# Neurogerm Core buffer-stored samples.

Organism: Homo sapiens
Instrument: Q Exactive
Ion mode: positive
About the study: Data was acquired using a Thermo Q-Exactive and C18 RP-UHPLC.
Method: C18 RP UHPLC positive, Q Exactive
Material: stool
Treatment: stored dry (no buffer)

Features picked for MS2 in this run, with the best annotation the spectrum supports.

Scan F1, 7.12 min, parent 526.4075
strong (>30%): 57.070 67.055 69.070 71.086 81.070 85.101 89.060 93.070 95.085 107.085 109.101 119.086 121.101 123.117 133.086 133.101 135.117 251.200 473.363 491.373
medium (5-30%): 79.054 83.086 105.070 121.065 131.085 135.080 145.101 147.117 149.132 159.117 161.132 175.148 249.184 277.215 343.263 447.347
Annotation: Main product ions: 473.363 C30H49O4+, 95.085 C7H11+, 85.101 C6H13+, 81.070 C6H9+. C30H56NO6+; most likely C30H52O6 as [M+NH4]+. No structure assigned.

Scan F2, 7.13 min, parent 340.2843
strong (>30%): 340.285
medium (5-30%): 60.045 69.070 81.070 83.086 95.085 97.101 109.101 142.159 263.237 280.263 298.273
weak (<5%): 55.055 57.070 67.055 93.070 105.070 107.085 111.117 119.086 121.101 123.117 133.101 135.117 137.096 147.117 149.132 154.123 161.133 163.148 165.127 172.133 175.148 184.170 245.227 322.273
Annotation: C20H38NO3+; most likely C20H37NO3 as [M+H]+. No structure assigned. Likely class: Fatty Acyls.

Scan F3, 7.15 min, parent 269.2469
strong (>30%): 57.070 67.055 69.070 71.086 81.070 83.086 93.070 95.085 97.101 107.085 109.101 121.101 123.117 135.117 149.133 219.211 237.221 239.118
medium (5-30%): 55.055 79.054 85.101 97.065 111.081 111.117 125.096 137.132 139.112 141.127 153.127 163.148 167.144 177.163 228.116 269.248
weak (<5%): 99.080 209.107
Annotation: The ion is C17H33O2+.
Ranked candidates for C17H34O3 [M+H-H2O]+: methyl 7-hydroxyhexadecanoate, CCCCCCCCCC(O)CCCCCC(=O)OC: 0.07; methyl 10-hydroxyhexadecanoate, CCCCCCC(O)CCCCCCCCC(=O)OC: 0.07; methyl 8-hydroxyhexadecanoate, CCCCCCCCC(O)CCCCCCC(=O)OC: 0.06; methyl 6-hydroxyhexadecanoate, CCCCCCCCCCC(O)CCCCC(=O)OC: 0.05; methyl 9-hydroxyhexadecanoate, CCCCCCCC(O)CCCCCCCC(=O)OC: 0.03; none of these: 0.72

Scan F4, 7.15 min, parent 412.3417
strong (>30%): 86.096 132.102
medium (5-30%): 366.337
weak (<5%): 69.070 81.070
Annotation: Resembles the [M+H]+ spectrum of FA 19:1 amide of leucine (m/z 410.3629); the precursor differs by +O -CH2. Formula C24H45NO4, [M+H]+.

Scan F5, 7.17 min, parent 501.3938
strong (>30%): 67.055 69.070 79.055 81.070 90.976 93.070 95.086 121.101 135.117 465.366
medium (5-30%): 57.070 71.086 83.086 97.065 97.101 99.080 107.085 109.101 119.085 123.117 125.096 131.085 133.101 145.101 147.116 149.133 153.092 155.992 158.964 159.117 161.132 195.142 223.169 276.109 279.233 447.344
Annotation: The ion is C32H53O4+.

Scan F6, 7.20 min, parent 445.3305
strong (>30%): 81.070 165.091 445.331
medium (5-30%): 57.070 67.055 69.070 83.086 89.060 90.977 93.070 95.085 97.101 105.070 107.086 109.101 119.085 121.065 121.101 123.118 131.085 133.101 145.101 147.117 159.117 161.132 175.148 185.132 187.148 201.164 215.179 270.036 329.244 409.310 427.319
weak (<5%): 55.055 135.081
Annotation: Assigned ions: 427.319 C28H43O3+, 409.310 C28H41O2+, 165.091 C10H13O2+, 81.070 C6H9+. The ion is C28H45O4+.

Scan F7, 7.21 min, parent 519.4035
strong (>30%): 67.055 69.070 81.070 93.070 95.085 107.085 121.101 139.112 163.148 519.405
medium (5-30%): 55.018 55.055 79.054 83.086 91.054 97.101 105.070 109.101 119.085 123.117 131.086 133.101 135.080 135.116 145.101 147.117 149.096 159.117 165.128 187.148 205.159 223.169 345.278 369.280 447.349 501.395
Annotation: Ion formula probably C32H55O5+.

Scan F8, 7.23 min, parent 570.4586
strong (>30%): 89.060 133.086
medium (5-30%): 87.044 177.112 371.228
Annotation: C29H64NO9+; most likely C29H60O9 as [M+NH4]+. No structure assigned.
Ranked candidates for C29H60O9 [M+NH4]+: CCCCCCCCCCCC(C)OCCOCCOCCOCCOCCOCCOCCOCCO: 0.26; CCCCCCCCCCCCCOCCOCCOCCOCCOCCOCCOCCOCCO: 0.14; CCCCCCCCCCC(CC)OCCOCCOCCOCCOCCOCCOCCOCCO (in silico): 0.04; CCCCCCC(CCCCCC)OCCOCCOCCOCCOCCOCCOCCOCCO (in silico): 0.03; none of these: 0.53

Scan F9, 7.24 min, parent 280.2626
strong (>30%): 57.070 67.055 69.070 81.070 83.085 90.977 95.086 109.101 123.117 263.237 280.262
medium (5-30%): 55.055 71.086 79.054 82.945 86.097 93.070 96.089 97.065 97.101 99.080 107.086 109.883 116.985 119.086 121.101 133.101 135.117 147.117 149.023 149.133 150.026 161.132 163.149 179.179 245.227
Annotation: The ion is C18H34NO+.

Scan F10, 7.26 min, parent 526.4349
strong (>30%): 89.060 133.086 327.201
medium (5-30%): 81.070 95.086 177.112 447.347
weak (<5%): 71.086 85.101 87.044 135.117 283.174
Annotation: C27H60NO8+; most likely C27H56O8 as [M+NH4]+. No structure assigned.
Ranked candidates for C27H56O8 [M+NH4]+: CCCCCCCCCCCCCOCCOCCOCCOCCOCCOCCOCCO: 0.19; CCCCCCCCCCCC(C)OCCOCCOCCOCCOCCOCCOCCO (in silico): 0.10; none of these: 0.71

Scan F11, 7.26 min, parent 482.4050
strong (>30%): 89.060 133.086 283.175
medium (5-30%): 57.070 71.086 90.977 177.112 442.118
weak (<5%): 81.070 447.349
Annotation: C25H56NO7+; most likely C25H52O7 as [M+NH4]+. No structure assigned.
Ranked candidates for C25H52O7 [M+NH4]+: CCCCCCCCCCCCCOCCOCCOCCOCCOCCOCCO: 0.28; CCCCCCCCCCCC(C)OCCOCCOCCOCCOCCOCCO (in silico): 0.06; none of these: 0.66

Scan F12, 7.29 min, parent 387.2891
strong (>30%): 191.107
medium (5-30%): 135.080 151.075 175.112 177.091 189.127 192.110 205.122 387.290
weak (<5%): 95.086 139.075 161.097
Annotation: Ion formula probably C25H39O3+.
